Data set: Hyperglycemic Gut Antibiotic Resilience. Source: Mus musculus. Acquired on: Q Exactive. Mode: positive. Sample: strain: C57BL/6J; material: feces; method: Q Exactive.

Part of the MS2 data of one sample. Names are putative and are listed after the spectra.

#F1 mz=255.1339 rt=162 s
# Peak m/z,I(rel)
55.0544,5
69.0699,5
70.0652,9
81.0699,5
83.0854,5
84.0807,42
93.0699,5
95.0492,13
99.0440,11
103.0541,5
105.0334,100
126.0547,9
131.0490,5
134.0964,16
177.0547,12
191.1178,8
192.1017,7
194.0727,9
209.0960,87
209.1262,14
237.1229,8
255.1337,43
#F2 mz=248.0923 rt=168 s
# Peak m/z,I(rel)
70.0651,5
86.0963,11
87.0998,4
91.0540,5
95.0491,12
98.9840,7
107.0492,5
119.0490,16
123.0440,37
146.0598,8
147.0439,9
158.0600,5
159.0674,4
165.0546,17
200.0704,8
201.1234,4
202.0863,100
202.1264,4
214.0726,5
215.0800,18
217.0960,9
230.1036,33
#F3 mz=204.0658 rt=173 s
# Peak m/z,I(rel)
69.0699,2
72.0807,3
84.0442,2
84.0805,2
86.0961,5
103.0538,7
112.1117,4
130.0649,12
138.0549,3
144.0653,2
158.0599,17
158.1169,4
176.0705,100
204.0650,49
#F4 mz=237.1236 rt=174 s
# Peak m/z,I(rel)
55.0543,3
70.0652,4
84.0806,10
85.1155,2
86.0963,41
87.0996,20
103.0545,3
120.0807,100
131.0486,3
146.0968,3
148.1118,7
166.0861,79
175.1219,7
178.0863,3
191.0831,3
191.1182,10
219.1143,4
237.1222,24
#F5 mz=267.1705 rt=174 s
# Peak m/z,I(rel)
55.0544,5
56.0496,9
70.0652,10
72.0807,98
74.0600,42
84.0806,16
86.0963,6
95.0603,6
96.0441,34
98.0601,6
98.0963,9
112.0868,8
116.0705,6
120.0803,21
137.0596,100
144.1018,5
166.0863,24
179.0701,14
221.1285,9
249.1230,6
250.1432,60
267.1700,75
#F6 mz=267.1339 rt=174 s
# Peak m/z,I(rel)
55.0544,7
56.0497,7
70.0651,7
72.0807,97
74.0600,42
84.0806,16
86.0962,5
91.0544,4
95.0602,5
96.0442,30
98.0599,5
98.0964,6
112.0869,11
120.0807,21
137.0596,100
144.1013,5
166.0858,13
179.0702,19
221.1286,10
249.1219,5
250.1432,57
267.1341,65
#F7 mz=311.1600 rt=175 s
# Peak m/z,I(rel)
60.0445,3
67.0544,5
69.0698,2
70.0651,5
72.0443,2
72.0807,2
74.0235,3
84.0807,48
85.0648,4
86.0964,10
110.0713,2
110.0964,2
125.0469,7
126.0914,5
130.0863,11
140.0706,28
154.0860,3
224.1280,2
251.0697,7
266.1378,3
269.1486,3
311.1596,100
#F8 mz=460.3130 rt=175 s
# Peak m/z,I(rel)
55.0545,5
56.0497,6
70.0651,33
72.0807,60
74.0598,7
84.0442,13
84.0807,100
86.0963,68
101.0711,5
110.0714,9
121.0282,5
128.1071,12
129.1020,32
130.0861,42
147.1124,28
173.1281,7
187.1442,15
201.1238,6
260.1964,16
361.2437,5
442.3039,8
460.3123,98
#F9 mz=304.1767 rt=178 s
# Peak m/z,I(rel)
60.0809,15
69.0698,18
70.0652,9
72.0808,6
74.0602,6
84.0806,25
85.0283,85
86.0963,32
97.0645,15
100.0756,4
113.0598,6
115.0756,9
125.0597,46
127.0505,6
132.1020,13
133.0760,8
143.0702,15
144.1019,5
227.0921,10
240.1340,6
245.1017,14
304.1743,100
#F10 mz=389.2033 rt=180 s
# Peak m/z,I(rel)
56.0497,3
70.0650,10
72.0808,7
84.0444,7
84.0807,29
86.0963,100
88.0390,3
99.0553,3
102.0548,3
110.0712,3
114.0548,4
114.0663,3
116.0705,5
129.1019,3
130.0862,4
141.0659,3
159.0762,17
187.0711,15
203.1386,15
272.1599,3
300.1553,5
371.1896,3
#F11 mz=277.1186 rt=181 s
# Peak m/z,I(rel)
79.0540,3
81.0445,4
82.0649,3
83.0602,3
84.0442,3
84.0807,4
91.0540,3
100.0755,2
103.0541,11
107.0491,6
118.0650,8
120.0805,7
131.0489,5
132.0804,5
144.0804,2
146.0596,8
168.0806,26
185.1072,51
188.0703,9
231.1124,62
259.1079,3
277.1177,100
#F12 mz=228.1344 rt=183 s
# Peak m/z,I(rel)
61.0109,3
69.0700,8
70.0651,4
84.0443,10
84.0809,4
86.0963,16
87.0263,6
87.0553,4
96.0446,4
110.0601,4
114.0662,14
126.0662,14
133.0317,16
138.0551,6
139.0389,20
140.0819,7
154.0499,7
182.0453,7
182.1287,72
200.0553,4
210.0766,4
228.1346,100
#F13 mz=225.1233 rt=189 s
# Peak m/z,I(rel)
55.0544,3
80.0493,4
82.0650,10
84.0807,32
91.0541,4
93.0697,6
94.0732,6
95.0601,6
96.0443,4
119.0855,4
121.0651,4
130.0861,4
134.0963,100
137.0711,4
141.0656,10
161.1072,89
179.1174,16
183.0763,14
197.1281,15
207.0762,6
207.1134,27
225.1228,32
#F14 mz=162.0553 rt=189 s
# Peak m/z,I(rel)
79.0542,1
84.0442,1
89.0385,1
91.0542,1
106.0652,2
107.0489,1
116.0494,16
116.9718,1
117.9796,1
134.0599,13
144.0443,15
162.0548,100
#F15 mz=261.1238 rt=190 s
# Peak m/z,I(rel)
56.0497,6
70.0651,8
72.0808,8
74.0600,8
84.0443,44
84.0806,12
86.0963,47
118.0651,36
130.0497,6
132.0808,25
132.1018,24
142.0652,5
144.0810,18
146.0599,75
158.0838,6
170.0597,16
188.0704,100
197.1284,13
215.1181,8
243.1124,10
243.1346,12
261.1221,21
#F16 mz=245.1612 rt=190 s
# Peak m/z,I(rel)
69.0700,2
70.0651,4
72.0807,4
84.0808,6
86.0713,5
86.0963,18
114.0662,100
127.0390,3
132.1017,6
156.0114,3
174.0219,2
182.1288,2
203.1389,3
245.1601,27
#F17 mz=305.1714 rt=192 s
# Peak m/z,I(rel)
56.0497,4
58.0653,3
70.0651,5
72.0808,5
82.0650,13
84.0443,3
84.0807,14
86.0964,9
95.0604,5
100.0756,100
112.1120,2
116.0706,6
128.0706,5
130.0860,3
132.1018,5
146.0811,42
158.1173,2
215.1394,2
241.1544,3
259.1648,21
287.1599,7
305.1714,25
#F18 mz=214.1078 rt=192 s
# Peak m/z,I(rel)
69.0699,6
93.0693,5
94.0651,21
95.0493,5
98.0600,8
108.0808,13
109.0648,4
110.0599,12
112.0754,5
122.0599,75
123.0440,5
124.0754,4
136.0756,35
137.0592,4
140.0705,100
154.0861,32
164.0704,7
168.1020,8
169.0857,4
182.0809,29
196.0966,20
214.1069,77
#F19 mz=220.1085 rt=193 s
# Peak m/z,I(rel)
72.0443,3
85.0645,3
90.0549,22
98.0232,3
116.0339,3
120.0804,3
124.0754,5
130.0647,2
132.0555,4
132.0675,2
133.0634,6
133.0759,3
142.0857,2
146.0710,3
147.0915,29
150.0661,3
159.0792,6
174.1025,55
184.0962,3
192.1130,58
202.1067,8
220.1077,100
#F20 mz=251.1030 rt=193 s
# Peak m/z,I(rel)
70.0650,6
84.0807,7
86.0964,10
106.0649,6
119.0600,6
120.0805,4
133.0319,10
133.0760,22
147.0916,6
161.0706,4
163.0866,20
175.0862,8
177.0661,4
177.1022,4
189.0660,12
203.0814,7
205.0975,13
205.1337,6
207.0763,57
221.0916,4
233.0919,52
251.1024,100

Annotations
F1 (255.1339): Ion C12H19N2O4+, likely [M+H]+ of C12H18N2O4; structure open. Likely class: Carboxylic acids and derivatives. Estimated probability 0.96.
Annotated peaks: 255.1337 = C12H19N2O4+ precursor; 237.1229 = C12H17N2O3+ loss of H2O; 192.1017 = C11H14NO2+ loss of CH5NO2; 191.1178 = C11H15N2O+ loss of CH2O2 + H2O; 177.0547 = C10H9O3+ loss of C2H10N2O; 134.0964 = C9H12N+ loss of C3H7NO4; 131.0490 = C9H7O+ loss of C3H12N2O3; 126.0547 = C6H8NO2+ loss of C6H11NO2; 105.0334 = C7H5O+ loss of C5H14N2O3; 103.0541 = C8H7+ loss of C4H12N2O4; 99.0440 = C5H7O2+ loss of C7H12N2O2; 95.0492 = C6H7O+ loss of C6H12N2O3; 93.0699 = C7H9+ loss of C5H10N2O4; 84.0807 = C5H10N+ loss of C7H9NO4; 83.0854 = C6H11+ loss of C6H8N2O4; 81.0699 = C6H9+ loss of C6H10N2O4; 70.0652 = C4H8N+ loss of C8H11NO4; 69.0699 = C5H9+ loss of C7H10N2O4; 55.0544 = C4H7+
F2 (248.0923): Ion C13H14NO4+, likely [M+H]+ of C13H13NO4; structure open. Likely class: Carboxylic acids and derivatives. Estimated probability 0.90.
Ranked candidates for C13H13NO4 [M+H]+: 2-(but-2-ynoylamino)-3-(4-hydroxyphenyl)propanoic acid, CC#CC(=O)NC(Cc1ccc(O)cc1)C(=O)O, p=0.30; none of these, p=0.70
Annotated peaks: 202.0863 = C12H12NO2+ loss of CH2O2; 200.0704 = C12H10NO2+ loss of CH4O2; 165.0546 = C9H9O3+ loss of C4H5NO; 158.0600 = C10H8NO+ loss of C3H6O3; 147.0439 = C9H7O2+ loss of C4H7NO2; 146.0598 = C9H8NO+ loss of C4H6O3; 123.0440 = C7H7O2+ loss of C6H7NO2; 119.0490 = C8H7O+ loss of C5H7NO3; 107.0492 = C7H7O+ loss of C6H7NO3; 95.0491 = C6H7O+ loss of C7H7NO3; 91.0540 = C7H7+ loss of C6H7NO4; 70.0651 = C4H8N+ loss of C9H6O4
F3 (204.0658): Ion C11H10NO3+, likely [M+H]+ of C11H9NO3; structure open. Likely class: Quinolines and derivatives. Estimated probability 0.98.
Annotated peaks: 204.0650 = C11H10NO3+ precursor; 176.0705 = C10H10NO2+ loss of CO; 158.0599 = C10H8NO+ loss of CH2O2; 130.0649 = C9H8N+ loss of C2H2O3; 103.0538 = C8H7+ loss of C3H3NO3
F4 (237.1236): Ion C12H17N2O3+, likely [M+H]+ of C12H16N2O3; structure open. Likely class: Carboxylic acids and derivatives.
Ranked candidates for C12H16N2O3 [M+H]+: Ala-phe, CC(N)C(=O)NC(Cc1ccccc1)C(=O)O, p=0.29; none of these, p=0.71
Annotated peaks: 237.1222 = C12H17N2O3+ precursor; 191.1182 = C11H15N2O+ loss of CH2O2; 175.1219 = C11H15N2+ loss of CH2O3; 166.0861 = C9H12NO2+ loss of C3H5NO; 148.1118 = C10H14N+ loss of C2H3NO3; 120.0807 = C8H10N+ loss of C4H7NO3; 86.0963 = C5H12N+ loss of C7H5NO3; 84.0806 = C5H10N+ loss of C7H7NO3
F5 (267.1705): Composition C14H23N2O3+; not identified further. Likely class: Phenols. Estimated probability 0.99.
Annotated peaks: 267.1700 = C14H23N2O3+ precursor; 250.1432 = C14H20NO3+ loss of NH3; 221.1285 = C12H17N2O2+ loss of C2H6O; 179.0701 = C10H11O3+ loss of C4H12N2; 166.0863 = C9H12NO2+ loss of C5H11NO; 144.1018 = C7H14NO2+ loss of C7H9NO; 137.0596 = C8H9O2+ loss of C6H14N2O; 120.0803 = C8H10N+ loss of C6H13NO3; 116.0705 = C5H10NO2+ loss of C9H13NO; 98.0963 = C6H12N+ loss of C8H11NO3; 98.0601 = C5H8NO+ loss of C9H15NO2; 96.0441 = C5H6NO+ loss of C9H17NO2; 95.0603 = C5H7N2+ loss of C9H16O3; 86.0963 = C5H12N+ loss of C9H11NO3; 84.0806 = C5H10N+ loss of C9H13NO3; 74.0600 = C3H8NO+ loss of C11H15NO2; 72.0807 = C4H10N+ loss of C10H13NO3; 70.0652 = C4H8N+ loss of C10H15NO3; 56.0496 = C3H6N+; 55.0544 = C4H7+
F6 (267.1339): Ion C13H19N2O4+, likely [M+H]+ of C13H18N2O4; structure open. Likely class: Carboxylic acids and derivatives. Estimated probability 0.96.
Annotated peaks: 267.1341 = C13H19N2O4+ precursor; 249.1219 = C13H17N2O3+ loss of H2O; 221.1286 = C12H17N2O2+ loss of CH2O2; 179.0702 = C10H11O3+ loss of C3H8N2O; 166.0858 = C9H12NO2+ loss of C4H7NO2; 144.1013 = C7H14NO2+ loss of C6H5NO2; 137.0596 = C8H9O2+ loss of C5H10N2O2; 120.0807 = C8H10N+ loss of C5H9NO4; 98.0964 = C6H12N+ loss of C7H7NO4; 98.0599 = C5H8NO+ loss of C8H11NO3; 96.0442 = C5H6NO+ loss of C8H13NO3; 95.0602 = C5H7N2+ loss of C8H12O4; 91.0544 = C7H7+ loss of C6H12N2O4; 86.0962 = C5H12N+ loss of C8H7NO4; 84.0806 = C5H10N+ loss of C8H9NO4; 74.0600 = C3H8NO+ loss of C10H11NO3; 72.0807 = C4H10N+ loss of C9H9NO4; 70.0651 = C4H8N+ loss of C9H11NO4; 56.0497 = C3H6N+; 55.0544 = C4H7+
F7 (311.1600): Ion C15H23N2O5+, likely [M+H]+ of C15H22N2O5; structure open. Likely class: Carboxylic acids and derivatives. Estimated probability 0.96.
Ranked candidates for C15H22N2O5 [M+H]+: COc1cn(CCCCC(NC(C)=O)C(=O)O)c(C)cc1=O (in silico), p=0.07; CCc1c(O)c(=O)ccn1CCCCC(NC(C)=O)C(=O)O (in silico), p=0.03; none of these, p=0.90
Annotated peaks: 311.1596 = C15H23N2O5+ precursor; 269.1486 = C13H21N2O4+ loss of C2H2O; 266.1378 = C14H20NO4+ loss of CH3NO; 224.1280 = C12H18NO3+ loss of C3H5NO2; 154.0860 = C8H12NO2+ loss of C7H11NO3; 140.0706 = C7H10NO2+ loss of C8H13NO3; 130.0863 = C6H12NO2+ loss of C9H11NO3; 126.0914 = C7H12NO+ loss of C8H11NO4; 125.0469 = C6H7NO2+•; 110.0964 = C7H12N+; 86.0964 = C5H12N+; 85.0648 = C5H9O+; 84.0807 = C5H10N+; 74.0235 = C2H4NO2+; 70.0651 = C4H8N+; 69.0698 = C5H9+; 67.0544 = C5H7+; 60.0445 = C2H6NO+
F8 (460.3130): Ion C21H42N5O6+, likely [M+H]+ of C21H41N5O6; structure open. Likely class: Polypeptides.
Annotated peaks: 460.3123 = C21H42N5O6+ precursor; 442.3039 = C21H40N5O5+ loss of H2O; 361.2437 = C16H33N4O5+ loss of C5H9NO; 260.1964 = C12H26N3O3+; 201.1238 = C9H17N2O3+; 187.1442 = C9H19N2O2+; 173.1281 = C8H17N2O2+; 147.1124 = C6H15N2O2+; 130.0861 = C6H12NO2+; 129.1020 = C6H13N2O+; 128.1071 = C7H14NO+; 121.0282 = C7H5O2+; 110.0714 = C5H8N3+; 101.0711 = C4H9N2O+; 86.0963 = C5H12N+; 84.0807 = C5H10N+; 84.0442 = C4H6NO+; 74.0598 = C3H8NO+; 72.0807 = C4H10N+; 70.0651 = C4H8N+; 56.0497 = C3H6N+; 55.0545 = C4H7+
F9 (304.1767): Level 3: CAR 7:1;O2 | C14H25NO6 | [M+H]+.
Annotated peaks: 304.1743 = C14H26NO6+ precursor; 245.1017 = C11H17O6+ loss of C3H9N; 227.0921 = C11H15O5+ loss of C3H11NO; 144.1019 = C7H14NO2+ loss of C7H12O4; 143.0702 = C7H11O3+ loss of C7H15NO3; 132.1020 = C6H14NO2+ loss of C8H12O4; 125.0597 = C7H9O2+ loss of C7H17NO4; 115.0756 = C6H11O2+ loss of C8H15NO4; 113.0598 = C6H9O2+ loss of C8H17NO4; 100.0756 = C5H10NO+; 97.0645 = C6H9O+; 86.0963 = C5H12N+; 85.0283 = C4H5O2+; 84.0806 = C5H10N+; 74.0602 = C3H8NO+; 72.0808 = C4H10N+; 70.0652 = C4H8N+; 69.0698 = C5H9+; 60.0809 = C3H10N+
F10 (389.2033): Ion C16H29N4O7+, likely [M+H]+ of C16H28N4O7; structure open. Estimated probability 0.97.
Annotated peaks: 300.1553 = C13H22N3O5+ loss of C3H7NO2; 203.1386 = C9H19N2O3+ loss of C7H10N2O4; 187.0711 = C7H11N2O4+; 159.0762 = C6H11N2O3+; 116.0705 = C5H10NO2+; 86.0963 = C5H12N+; 84.0807 = C5H10N+; 84.0444 = C4H6NO+; 72.0808 = C4H10N+; 70.0650 = C4H8N+
F11 (277.1186): Ion C14H17N2O4+, likely [M+H]+ of C14H16N2O4; structure open. Likely class: Carboxylic acids and derivatives. Estimated probability 0.95.
Ranked candidates for C14H16N2O4 [M+H]+: N#CCCC(NC(Cc1ccccc1)C(=O)O)C(=O)O (in silico), p=0.09; 2-(1-carboxyethylamino)-3-(1H-indol-3-yl)propanoic acid, CC(NC(Cc1c[nH]c2ccccc12)C(=O)O)C(=O)O, p=0.04; none of these, p=0.87
Annotated peaks: 277.1177 = C14H17N2O4+ precursor; 259.1079 = C14H15N2O3+ loss of H2O; 231.1124 = C13H15N2O2+ loss of CH2O2; 188.0703 = C11H10NO2+ loss of C3H7NO2; 185.1072 = C12H13N2+ loss of C2H4O4; 168.0806 = C12H10N+ loss of C2H7NO4; 146.0596 = C9H8NO+ loss of C5H9NO3; 132.0804 = C9H10N+ loss of C5H7NO4; 131.0489 = C9H7O+ loss of C5H10N2O3; 120.0805 = C8H10N+ loss of C6H7NO4; 118.0650 = C8H8N+ loss of C6H9NO4; 107.0491 = C7H7O+ loss of C7H10N2O3; 103.0541 = C8H7+ loss of C6H10N2O4; 100.0755 = C5H10NO+ loss of C9H7NO3; 91.0540 = C7H7+ loss of C7H10N2O4; 84.0807 = C5H10N+ loss of C9H7NO4; 84.0442 = C4H6NO+ loss of C10H11NO3; 83.0602 = C4H7N2+ loss of C10H10O4; 82.0649 = C5H8N+ loss of C9H9NO4; 81.0445 = C4H5N2+ loss of C10H12O4; 79.0540 = C6H7+ loss of C8H10N2O4
F12 (228.1344): Ion C10H18N3O3+, likely [M+H]+ of C10H17N3O3; structure open. Likely class: Carboxylic acids and derivatives. Estimated probability 0.78.
Annotated peaks: 228.1346 = C10H18N3O3+ precursor; 182.1287 = C9H16N3O+ loss of CH2O2; 154.0499 = C7H8NO3+ loss of C3H10N2; 140.0819 = C6H10N3O+ loss of C4H8O2; 139.0389 = C7H7O3+ loss of C3H11N3; 138.0551 = C7H8NO2+ loss of C3H10N2O; 126.0662 = C5H8N3O+ loss of C5H10O2; 114.0662 = C4H8N3O+ loss of C6H10O2; 110.0601 = C6H8NO+ loss of C4H10N2O2; 96.0446 = C5H6NO+ loss of C5H12N2O2; 87.0553 = C3H7N2O+ loss of C7H11NO2; 86.0963 = C5H12N+ loss of C5H6N2O3; 84.0809 = C5H10N+ loss of C5H8N2O3; 84.0443 = C4H6NO+ loss of C6H12N2O2; 70.0651 = C4H8N+ loss of C6H10N2O3; 69.0700 = C5H9+ loss of C5H9N3O3
F13 (225.1233): Composition C11H17N2O3+; not identified further.
Annotated peaks: 225.1228 = C11H17N2O3+ precursor; 207.1134 = C11H15N2O2+ loss of H2O; 197.1281 = C10H17N2O2+ loss of CO; 183.0763 = C8H11N2O3+ loss of C3H6; 179.1174 = C10H15N2O+ loss of CH2O2; 161.1072 = C10H13N2+ loss of CH2O2 + H2O; 141.0656 = C6H9N2O2+ loss of C5H8O; 134.0963 = C9H12N+ loss of C2H5NO3; 130.0861 = C6H12NO2+ loss of C5H5NO; 119.0855 = C9H11+ loss of C2H6N2O3; 96.0443 = C5H6NO+ loss of C6H11NO2; 95.0601 = C5H7N2+ loss of C6H10O3; 93.0697 = C7H9+ loss of C4H8N2O3; 91.0541 = C7H7+ loss of C4H10N2O3; 84.0807 = C5H10N+ loss of C6H7NO3; 82.0650 = C5H8N+ loss of C6H9NO3; 80.0493 = C5H6N+ loss of C6H11NO3
F14 (162.0553): Composition C9H8NO2+; not identified further. Likely class: Quinolines and derivatives. Estimated probability 1.00.
Annotated peaks: 162.0548 = C9H8NO2+ precursor; 144.0443 = C9H6NO+ loss of H2O; 134.0599 = C8H8NO+ loss of CO; 116.0494 = C8H6N+ loss of CH2O2; 107.0489 = C7H7O+ loss of C2HNO; 106.0652 = C7H8N+ loss of C2O2; 91.0542 = C7H7+ loss of C2HNO2; 89.0385 = C7H5+ loss of C2H3NO2
F15 (261.1238): Composition C14H17N2O3+; not identified further. Estimated probability 0.99.
Annotated peaks: 261.1221 = C14H17N2O3+ precursor; 243.1124 = C14H15N2O2+ loss of H2O; 215.1181 = C13H15N2O+ loss of CH2O2; 188.0704 = C11H10NO2+ loss of C3H7NO; 170.0597 = C11H8NO+ loss of C3H9NO2; 146.0599 = C9H8NO+ loss of C5H9NO2; 144.0810 = C10H10N+ loss of C4H7NO3; 142.0652 = C10H8N+ loss of C4H9NO3; 132.0808 = C9H10N+ loss of C5H7NO3; 130.0497 = C5H8NO3+ loss of C9H9N; 118.0651 = C8H8N+ loss of C6H9NO3; 86.0963 = C5H12N+ loss of C9H5NO3; 84.0806 = C5H10N+ loss of C9H7NO3; 84.0443 = C4H6NO+ loss of C10H11NO2; 74.0600 = C3H8NO+ loss of C11H9NO2; 72.0808 = C4H10N+ loss of C10H7NO3; 70.0651 = C4H8N+ loss of C10H9NO3; 56.0497 = C3H6N+
F16 (245.1612): Ion C10H21N4O3+, likely [M+H]+ of C10H20N4O3; structure open. Likely class: Carboxylic acids and derivatives. Estimated probability 0.96.
Ranked candidates for C10H20N4O3 [M+H]+: CCC(C)C(NC(=O)CN(C)C(=N)N)C(=O)O, p=0.11; CC(C)CC(NC(=O)CN(C)C(=N)N)C(=O)O, p=0.10; none of these, p=0.79
Annotated peaks: 245.1601 = C10H21N4O3+ precursor; 132.1017 = C6H14NO2+ loss of C4H7N3O; 114.0662 = C4H8N3O+ loss of C6H13NO2; 86.0963 = C5H12N+ loss of C5H9N3O3; 86.0713 = C3H8N3+ loss of C7H13NO3; 84.0808 = C5H10N+ loss of C5H11N3O3
F17 (305.1714): Ion C13H25N2O6+, likely [M+H]+ of C13H24N2O6; structure open. Likely class: Carboxylic acids and derivatives. Estimated probability 0.99.
Ranked candidates for C13H24N2O6 [M+H]+: CCC(C)C(NC(=O)C(NC(C)C(=O)O)C(C)O)C(=O)O (in silico), p=0.05; CCC(C)C(NC(=O)C(C)NC(C(=O)O)C(C)O)C(=O)O (in silico), p=0.05; none of these, p=0.90
Annotated peaks: 305.1714 = C13H25N2O6+ precursor; 287.1599 = C13H23N2O5+ loss of H2O; 259.1648 = C12H23N2O4+ loss of CH2O2; 146.0811 = C6H12NO3+ loss of C7H13NO3; 132.1018 = C6H14NO2+ loss of C7H11NO4; 128.0706 = C6H10NO2+ loss of C7H15NO4; 116.0706 = C5H10NO2+ loss of C8H15NO4; 100.0756 = C5H10NO+; 95.0604 = C5H7N2+; 86.0964 = C5H12N+; 84.0807 = C5H10N+; 82.0650 = C5H8N+; 72.0808 = C4H10N+; 70.0651 = C4H8N+
F18 (214.1078): Ion C10H16NO4+, likely [M+H]+ of C10H15NO4; structure open. Estimated probability 0.89.
Annotated peaks: 214.1069 = C10H16NO4+ precursor; 196.0966 = C10H14NO3+ loss of H2O; 182.0809 = C9H12NO3+ loss of CH4O; 168.1020 = C9H14NO2+ loss of CH2O2; 164.0704 = C9H10NO2+ loss of CH6O2; 154.0861 = C8H12NO2+ loss of C2H4O2; 140.0705 = C7H10NO2+ loss of C3H6O2; 136.0756 = C8H10NO+ loss of C2H6O3; 123.0440 = C7H7O2+ loss of C3H9NO2; 122.0599 = C7H8NO+ loss of C3H8O3; 112.0754 = C6H10NO+ loss of C4H6O3; 110.0599 = C6H8NO+ loss of C4H8O3; 109.0648 = C7H9O+ loss of C3H7NO3; 108.0808 = C7H10N+ loss of C3H6O4; 98.0600 = C5H8NO+ loss of C5H8O3; 95.0493 = C6H7O+ loss of C4H9NO3; 94.0651 = C6H8N+ loss of C4H8O4; 93.0693 = C7H9+ loss of C3H7NO4; 69.0699 = C5H9+ loss of C5H7NO4
F19 (220.1085): Ion C11H14N3O2+, likely [M+H]+ of C11H13N3O2; structure open. Estimated probability 0.99.
Annotated peaks: 220.1077 = C11H14N3O2+ precursor; 192.1130 = C10H14N3O+ loss of CO; 174.1025 = C10H12N3+ loss of CH2O2; 150.0661 = C7H8N3O+ loss of C4H6O; 147.0915 = C9H11N2+ loss of C2H3NO2; 146.0710 = C8H8N3+ loss of C3H6O2; 133.0759 = C8H9N2+ loss of C3H5NO2; 133.0634 = C7H7N3+•; 132.0555 = C7H6N3+ loss of C4H8O2; 124.0754 = C7H10NO+ loss of C4H4N2O; 120.0804 = C8H10N+ loss of C3H4N2O2; 98.0232 = C4H4NO2+ loss of C7H10N2; 90.0549 = C3H8NO2+ loss of C8H6N2; 85.0645 = C5H9O+ loss of C6H5N3O; 72.0443 = C3H6NO+ loss of C8H8N2O
F20 (251.1030): Composition C12H15N2O4+; not identified further.
Annotated peaks: 251.1024 = C12H15N2O4+ precursor; 233.0919 = C12H13N2O3+ loss of H2O; 221.0916 = C11H13N2O3+ loss of CH2O; 207.0763 = C10H11N2O3+ loss of C2H4O; 205.0975 = C11H13N2O2+ loss of CH2O2; 203.0814 = C11H11N2O2+ loss of CH4O2; 189.0660 = C10H9N2O2+ loss of C2H6O2; 177.1022 = C10H13N2O+ loss of C2H2O3; 177.0661 = C9H9N2O2+ loss of C3H6O2; 175.0862 = C10H11N2O+ loss of C2H4O3; 163.0866 = C9H11N2O+ loss of C3H4O3; 161.0706 = C9H9N2O+ loss of C3H6O3; 147.0916 = C9H11N2+ loss of C3H4O4; 133.0760 = C8H9N2+ loss of C4H6O4; 120.0805 = C8H10N+ loss of C4H5NO4; 119.0600 = C7H7N2+ loss of C5H8O4; 106.0649 = C7H8N+ loss of C5H7NO4; 84.0807 = C5H10N+ loss of C7H5NO4; 70.0650 = C4H8N+ loss of C8H7NO4
